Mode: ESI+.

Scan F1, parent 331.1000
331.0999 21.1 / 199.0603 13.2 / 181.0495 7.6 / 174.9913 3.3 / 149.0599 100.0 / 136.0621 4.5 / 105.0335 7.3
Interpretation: Composition C12H20NaO9+; not identified further. This ion alone may not settle the call. Estimated probability 0.96. RT = 0.4 min.
Assigned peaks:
105.0335: C7H5O+
149.0599: C9H9O2+
181.0495: C9H9O4+
199.0603: C9H11O5+
331.0999: precursor

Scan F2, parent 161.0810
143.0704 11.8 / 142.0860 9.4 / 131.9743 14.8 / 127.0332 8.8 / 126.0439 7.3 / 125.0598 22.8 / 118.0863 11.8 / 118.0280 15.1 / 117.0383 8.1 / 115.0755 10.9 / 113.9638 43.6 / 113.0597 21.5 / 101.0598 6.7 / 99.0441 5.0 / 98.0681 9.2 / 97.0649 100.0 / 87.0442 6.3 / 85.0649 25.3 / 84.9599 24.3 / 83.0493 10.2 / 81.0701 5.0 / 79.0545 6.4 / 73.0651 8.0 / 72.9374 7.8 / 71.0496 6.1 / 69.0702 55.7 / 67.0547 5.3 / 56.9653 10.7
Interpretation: C7H13O4+; most likely C7H12O4 as [M+H]+. No structure assigned. Estimated probability 0.94. RT = 0.5 min.
Assigned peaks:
67.0547: C5H7+
69.0702: C5H9+
71.0496: C4H7O+
73.0651: C4H9O+
79.0545: C6H7+
81.0701: C6H9+
83.0493: C5H7O+
85.0649: C5H9O+
87.0442: C4H7O2+
97.0649: C6H9O+
99.0441: C5H7O2+
101.0598: C5H9O2+
113.0597: C6H9O2+
115.0755: C6H11O2+
125.0598: C7H9O2+
143.0704: C7H11O3+

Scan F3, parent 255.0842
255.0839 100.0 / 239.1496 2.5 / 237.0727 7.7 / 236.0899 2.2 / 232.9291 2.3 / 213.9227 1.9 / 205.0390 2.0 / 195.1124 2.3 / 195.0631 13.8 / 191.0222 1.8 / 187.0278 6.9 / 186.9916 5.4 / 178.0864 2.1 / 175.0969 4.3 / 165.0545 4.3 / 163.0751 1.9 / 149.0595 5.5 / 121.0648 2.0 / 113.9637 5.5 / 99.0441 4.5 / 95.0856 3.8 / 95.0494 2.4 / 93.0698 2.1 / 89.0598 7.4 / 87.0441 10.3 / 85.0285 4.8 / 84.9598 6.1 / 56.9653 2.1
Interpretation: Composition C10H16NaO6+; not identified further. Estimated probability 0.92. RT = 0.4 min.
Assigned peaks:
85.0285: C4H5O2+
87.0441: C4H7O2+
89.0598: C4H9O2+
93.0698: C7H9+
95.0494: C6H7O+
95.0856: C7H11+
99.0441: C5H7O2+
121.0648: C8H9O+
149.0595: C9H9O2+
163.0751: C10H11O2+
165.0545: C9H9O3+
175.0969: C8H15O4+
195.0631: C8H12NaO4+
237.0727: C10H14NaO5+
255.0839: precursor

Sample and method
Sample origin: Homo sapiens
Acquired on: Q Exactive
Sample: time: day 12; extract: ethanol-water (9:1); method: C18 reverse phase, positive ESI, Q Exactive; material: arm skin swab
